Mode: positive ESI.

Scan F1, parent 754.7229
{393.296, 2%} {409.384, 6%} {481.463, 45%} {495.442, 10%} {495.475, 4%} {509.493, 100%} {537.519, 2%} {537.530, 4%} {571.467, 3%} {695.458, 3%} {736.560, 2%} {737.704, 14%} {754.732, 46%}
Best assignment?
Tentative composition C47H96NO5+. RT = 10.5 min.
Peaks:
  409.384 C30H49+
  481.463 C31H61O3+
  495.475 C32H63O3+
  509.493 C33H65O3+
  737.704 C47H93O5+
  754.732 C47H96NO5+ precursor

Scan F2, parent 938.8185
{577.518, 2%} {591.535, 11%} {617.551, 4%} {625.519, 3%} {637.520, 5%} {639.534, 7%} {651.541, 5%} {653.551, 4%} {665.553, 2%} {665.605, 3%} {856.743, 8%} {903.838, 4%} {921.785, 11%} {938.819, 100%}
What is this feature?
The ion is C60H108NO6+. RT = 10.5 min.
Peaks:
  577.518 C37H69O4+
  591.535 C38H71O4+
  617.551 C40H73O4+
  625.519 C41H69O4+
  637.520 C42H69O4+
  639.534 C42H71O4+
  651.541 C39H73NO6+•
  653.551 C43H73O4+
  665.553 C44H73O4+
  665.605 C42H81O5+
  921.785 C60H105O6+
  938.819 C60H108NO6+ precursor

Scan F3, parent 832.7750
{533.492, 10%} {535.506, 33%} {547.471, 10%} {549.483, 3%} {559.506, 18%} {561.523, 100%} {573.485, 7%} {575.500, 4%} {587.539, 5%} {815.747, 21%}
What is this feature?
Tentative composition C53H102NO5+. RT = 10.5 min.
Peaks:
  533.492 C35H65O3+
  535.506 C35H67O3+
  547.471 C35H63O4+
  559.506 C37H67O3+
  561.523 C37H69O3+
  575.500 C37H67O4+
  587.539 C39H71O3+
  815.747 C53H99O5+

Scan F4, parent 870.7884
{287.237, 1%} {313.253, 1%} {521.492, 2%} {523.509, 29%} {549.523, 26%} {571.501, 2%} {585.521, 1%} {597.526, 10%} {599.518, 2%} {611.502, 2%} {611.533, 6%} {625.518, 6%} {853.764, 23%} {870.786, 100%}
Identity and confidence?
C56H104NO5+; most likely C56H100O5 as [M+NH4]+. No structure assigned. Class: Glycerolipids. RT = 10.6 min.
Peaks:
  287.237 C20H31O+
  313.253 C22H33O+
  521.492 C34H65O3+
  523.509 C34H67O3+
  549.523 C36H69O3+
  585.521 C39H69O3+
  597.526 C40H69O3+
  853.764 C56H101O5+
  870.786 C56H104NO5+ precursor

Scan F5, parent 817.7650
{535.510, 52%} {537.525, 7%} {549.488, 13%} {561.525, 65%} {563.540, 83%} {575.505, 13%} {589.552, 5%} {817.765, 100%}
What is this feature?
Tentative composition C53H101O5+. RT = 10.7 min.
Peaks:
  535.510 C35H67O3+
  537.525 C35H69O3+
  549.488 C35H65O4+
  561.525 C37H69O3+
  563.540 C37H71O3+
  575.505 C37H67O4+
  589.552 C39H73O3+
  817.765 C53H101O5+ precursor

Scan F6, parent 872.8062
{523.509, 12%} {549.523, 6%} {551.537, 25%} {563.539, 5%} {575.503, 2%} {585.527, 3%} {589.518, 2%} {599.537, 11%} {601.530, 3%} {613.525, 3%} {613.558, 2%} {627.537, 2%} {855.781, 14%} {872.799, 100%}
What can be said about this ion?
Tentative composition C56H106NO5+. RT = 10.8 min.
Peaks:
  523.509 C34H67O3+
  549.523 C36H69O3+
  551.537 C36H71O3+
  563.539 C37H71O3+
  575.503 C37H67O4+
  585.527 C39H69O3+
  589.518 C38H69O4+
  599.537 C40H71O3+
  613.558 C41H73O3+
  855.781 C56H103O5+
  872.799 C56H106NO5+ precursor

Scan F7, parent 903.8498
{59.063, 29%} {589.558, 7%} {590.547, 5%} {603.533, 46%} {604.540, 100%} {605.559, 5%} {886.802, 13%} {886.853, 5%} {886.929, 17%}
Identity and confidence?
The ion is C57H111N2O5+. This ion alone may not settle the call. RT = 11.0 min.
Peaks:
  589.558 C39H73O3+
  590.547 C38H72NO3+
  603.533 C39H71O4+
  604.540 C39H72O4+•
  605.559 C38H73N2O3+

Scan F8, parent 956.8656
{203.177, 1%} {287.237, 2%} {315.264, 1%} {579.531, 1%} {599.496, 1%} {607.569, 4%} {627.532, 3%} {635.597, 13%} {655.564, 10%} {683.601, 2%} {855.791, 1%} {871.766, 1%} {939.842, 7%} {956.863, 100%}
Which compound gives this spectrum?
The ion is C61H114NO6+. RT = 11.0 min.
Peaks:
  287.237 C20H31O+
  579.531 C37H71O4+
  627.532 C41H71O4+
  635.597 C41H79O4+
  655.564 C43H75O4+
  855.791 C60H103O2+
  939.842 C61H111O6+
  956.863 C61H114NO6+ precursor

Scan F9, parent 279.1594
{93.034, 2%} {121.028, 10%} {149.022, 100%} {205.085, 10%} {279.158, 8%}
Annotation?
C16H23O4+; most likely C16H22O4 as [M+H]+. No structure assigned. RT = 11.5 min.
Chance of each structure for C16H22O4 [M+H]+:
  Octyl hydrogen phthalate, CCCCCCCCOC(=O)c1ccccc1C(=O)O, p=0.46
  Dibutyl phthalate, CCCCOC(=O)c1ccccc1C(=O)OCCCC, p=0.10
  Diisobutyl phthalate, CC(C)COC(=O)c1ccccc1C(=O)OCC(C)C, p=0.04
  none of these, p=0.40
Peaks:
  121.028 C7H5O2+
  149.022 C8H5O3+
  205.085 C12H13O3+
  279.158 C16H23O4+ precursor

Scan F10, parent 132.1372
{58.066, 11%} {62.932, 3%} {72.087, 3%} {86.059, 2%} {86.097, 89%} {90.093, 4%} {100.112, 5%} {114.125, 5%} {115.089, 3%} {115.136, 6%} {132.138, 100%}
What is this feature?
C7H18NO+; most likely C7H17NO as [M+H]+. No structure assigned. Class: Organonitrogen compounds. RT = 11.6 min.
Peaks:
  86.097 C5H12N+
  100.112 C6H14N+
  132.138 C7H18NO+ precursor

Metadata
Species: Mus musculus
Sample metadata: material: macrophages; genotype: RAGE knockout; treatment: adipocyte conditioned medium, BSA; method: QTOF positive mode
Data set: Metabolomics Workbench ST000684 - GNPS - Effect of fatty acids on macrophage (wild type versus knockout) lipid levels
